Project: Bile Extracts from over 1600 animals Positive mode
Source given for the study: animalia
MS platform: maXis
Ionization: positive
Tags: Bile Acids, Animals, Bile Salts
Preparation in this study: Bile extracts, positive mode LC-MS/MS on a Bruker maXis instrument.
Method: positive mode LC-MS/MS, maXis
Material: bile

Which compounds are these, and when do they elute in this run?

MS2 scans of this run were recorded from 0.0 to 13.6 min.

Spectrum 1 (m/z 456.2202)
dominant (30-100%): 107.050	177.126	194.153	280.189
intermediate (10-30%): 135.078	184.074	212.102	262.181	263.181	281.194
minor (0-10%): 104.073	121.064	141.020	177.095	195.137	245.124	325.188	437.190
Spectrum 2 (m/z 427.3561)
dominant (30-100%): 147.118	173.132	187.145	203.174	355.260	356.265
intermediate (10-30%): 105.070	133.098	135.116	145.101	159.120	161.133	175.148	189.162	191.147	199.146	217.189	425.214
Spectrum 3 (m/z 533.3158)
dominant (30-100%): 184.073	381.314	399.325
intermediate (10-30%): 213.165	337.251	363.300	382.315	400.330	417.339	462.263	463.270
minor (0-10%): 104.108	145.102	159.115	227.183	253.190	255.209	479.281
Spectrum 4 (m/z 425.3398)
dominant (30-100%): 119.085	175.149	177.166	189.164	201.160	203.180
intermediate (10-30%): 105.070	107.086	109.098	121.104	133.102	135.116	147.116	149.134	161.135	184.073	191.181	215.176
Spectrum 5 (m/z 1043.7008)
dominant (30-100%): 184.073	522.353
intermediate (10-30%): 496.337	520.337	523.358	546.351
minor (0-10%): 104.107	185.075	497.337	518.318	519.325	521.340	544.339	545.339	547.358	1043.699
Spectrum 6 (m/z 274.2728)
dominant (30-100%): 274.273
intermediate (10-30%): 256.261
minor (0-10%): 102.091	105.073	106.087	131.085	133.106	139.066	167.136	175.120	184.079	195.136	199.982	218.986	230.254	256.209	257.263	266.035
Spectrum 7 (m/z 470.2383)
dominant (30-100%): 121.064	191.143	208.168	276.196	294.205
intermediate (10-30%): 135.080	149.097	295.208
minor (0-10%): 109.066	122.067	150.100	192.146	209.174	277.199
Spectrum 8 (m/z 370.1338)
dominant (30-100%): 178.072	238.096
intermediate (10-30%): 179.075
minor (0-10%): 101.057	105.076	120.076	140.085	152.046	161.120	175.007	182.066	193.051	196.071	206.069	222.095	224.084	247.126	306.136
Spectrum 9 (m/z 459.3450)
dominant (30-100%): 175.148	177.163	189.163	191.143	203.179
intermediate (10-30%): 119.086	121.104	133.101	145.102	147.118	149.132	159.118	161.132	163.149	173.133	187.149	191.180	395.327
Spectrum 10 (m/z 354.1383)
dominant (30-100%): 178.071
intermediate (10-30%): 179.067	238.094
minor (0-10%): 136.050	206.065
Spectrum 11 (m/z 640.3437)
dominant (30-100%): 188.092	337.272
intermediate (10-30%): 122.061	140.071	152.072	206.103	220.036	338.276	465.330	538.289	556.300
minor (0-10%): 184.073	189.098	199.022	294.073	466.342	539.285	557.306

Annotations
1 (456.2202): Likely formula C22H33NO9 ([M+H]+, ion C22H34NO9+). Retention 3.40 min.
Peak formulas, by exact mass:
- m/z 107.050 C7H7O+
- m/z 121.064 C8H9O+
- m/z 177.126 C12H17O+
- m/z 194.153 C12H20NO+
- m/z 195.137 C12H19O2+
- m/z 262.181 C16H24NO2+ (C6H10O7 lost)
- m/z 263.181 C20H23+ (C2H11NO9 lost)
- m/z 280.189 C16H26NO3+ (C6H8O6 lost)
2 (427.3561): The ion is C29H47O2+. Retention 4.93 min.
Peak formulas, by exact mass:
- m/z 105.070 C8H9+
- m/z 135.116 C10H15+
- m/z 145.101 C11H13+
- m/z 147.118 C11H15+
- m/z 161.133 C12H17+
- m/z 173.132 C13H17+
- m/z 175.148 C13H19+
- m/z 189.162 C14H21+
- m/z 355.260 C24H35O2+ (C5H12 lost)
3 (533.3158): Ion C27H49O8S+; neutral C27H48O8S, RDBE 4; structure open. Retention 4.81 min.
Peak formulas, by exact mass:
- m/z 145.102 C11H13+
- m/z 159.115 C12H15+
- m/z 213.165 C13H25S+
- m/z 227.183 C14H27S+
- m/z 255.209 C19H27+
- m/z 337.251 C24H33O+ (C3H16O7S lost)
- m/z 399.325 C24H47O2S+ (C3H2O6 lost)
- m/z 417.339 C24H49O3S+ (C3O5 lost)
- m/z 463.270 C23H43O7S+ (C4H6O lost)
- m/z 479.281 C27H43O5S+ (3 H2O lost)
4 (425.3398): The ion is C29H45O2+. This ion alone may not settle the call. (p = 0.90). Retention 5.59 min.
Peak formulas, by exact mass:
- m/z 105.070 C8H9+
- m/z 107.086 C8H11+
- m/z 119.085 C9H11+
- m/z 133.102 C10H13+
- m/z 135.116 C10H15+
- m/z 147.116 C11H15+
- m/z 189.164 C14H21+
- m/z 203.180 C15H23+
5 (1043.7008): The ion is C52H105N2O14P2+. Class: Glycerophospholipids. Retention 5.98 min.
Peak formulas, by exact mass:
- m/z 104.107 C5H14NO+
- m/z 184.073 C5H15NO4P+
- m/z 1043.699 C52H105N2O14P2+ (precursor)
6 (274.2728): The ion is C16H36NO2+. (p = 0.98). Retention 4.77 min.
Peak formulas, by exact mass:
- m/z 102.091 C5H12NO+ (C11H24O lost)
- m/z 106.087 C4H12NO2+ (C12H24 lost)
- m/z 256.261 C16H34NO+ (H2O lost)
- m/z 274.273 C16H36NO2+ (precursor)
Possible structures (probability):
- 0.23 Palmitic acid, CCCCCCCCCCCCCCCC(=O)O as [M+NH4]+
- 0.03 Lauryldiethanolamine, CCCCCCCCCCCCN(CCO)CCO as [M+H]+
- 0.74 none of these
7 (470.2383): Likely formula C23H35NO9 ([M+H]+, ion C23H36NO9+). (p = 0.96). Retention 4.07 min.
Peak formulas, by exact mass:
- m/z 121.064 C8H9O+
- m/z 135.080 C9H11O+
- m/z 149.097 C10H13O+
- m/z 191.143 C13H19O+
- m/z 208.168 C13H22NO+
- m/z 276.196 C17H26NO2+ (C6H10O7 lost)
- m/z 294.205 C17H28NO3+ (C6H8O6 lost)
8 (370.1338): Likely formula C14H19N5O7 ([M+H]+, ion C14H20N5O7+). Class: Purine nucleosides. Retention 1.23 min.
Peak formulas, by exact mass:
- m/z 120.076 C3H10N3O2+
- m/z 152.046 C6H6N3O2+
- m/z 196.071 C8H10N3O3+ (C6H10N2O4 lost)
- m/z 206.069 C13H8N3+ (CH12N2O7 lost)
9 (459.3450): Likely formula C29H46O4 ([M+H]+, ion C29H47O4+). (p = 0.75). Retention 4.85 min.
Peak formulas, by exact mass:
- m/z 119.086 C9H11+
- m/z 133.101 C10H13+
- m/z 145.102 C11H13+
- m/z 147.118 C11H15+
- m/z 149.132 C11H17+
- m/z 159.118 C12H15+
- m/z 161.132 C12H17+
- m/z 173.133 C13H17+
- m/z 175.148 C13H19+
- m/z 177.163 C13H21+
- m/z 187.149 C14H19+
- m/z 189.163 C14H21+
- m/z 191.143 C13H19O+
- m/z 191.180 C14H23+
- m/z 203.179 C15H23+
- m/z 395.327 C28H43O+ (CH2O2 + H2O lost)
10 (354.1383): Likely formula C14H19N5O6 ([M+H]+, ion C14H20N5O6+). Class: Purine nucleosides. (p = 0.97). Retention 2.17 min.
Peak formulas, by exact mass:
- m/z 136.050 C6H6N3O+
- m/z 179.067 C5H11N2O5+ (C9H9N3O lost)
- m/z 238.094 C9H12N5O3+ (C5H8O3 lost)
Possible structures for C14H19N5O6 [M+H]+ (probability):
- 0.14 COC(=O)C(C)Nc1nc2c(ncn2C2CC(O)C(CO)O2)c(=O)[nH]1 (in silico)
- 0.86 none of these
11 (640.3437): Likely formula C29H54NO12P ([M+H]+, ion C29H55NO12P+). Class: Glycerophospholipids. Retention 5.60 min.
Peak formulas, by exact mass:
- m/z 122.061 C7H8NO+
- m/z 140.071 C7H10NO2+
- m/z 184.073 C5H15NO4P+
- m/z 188.092 C8H14NO4+
- m/z 199.022 C8H7O6+
- m/z 206.103 C8H16NO5+
- m/z 220.036 C7H11NO5P+
- m/z 337.272 C21H37O3+
- m/z 465.330 C24H50O6P+ (C5H5NO6 lost)
- m/z 466.342 C27H49NO3P+ (C2H6O9 lost)
- m/z 538.289 C28H45NO7P+ (CH10O5 lost)
- m/z 556.300 C28H47NO8P+ (CH8O4 lost)
Possible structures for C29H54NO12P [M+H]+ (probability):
- 0.44 CCCCCC=CCC=CCCCCCCCC(=O)OCC(O)COP(=O)(O)OCCNCC1(O)OCC(O)C(O)C1O
- 0.27 CCCCCC=CCC=CCCCCCCCC(=O)OC(CO)COP(=O)(O)OCCNCC1(O)OCC(O)C(O)C1O
- 0.06 Hexosyl LPE 18:2, CCCCCC=CCC=CCCCCCCCC(=O)OC(CO)COP(=O)(O)OCCNC1OC(CO)C(O)C(O)C1O
- 0.23 none of these
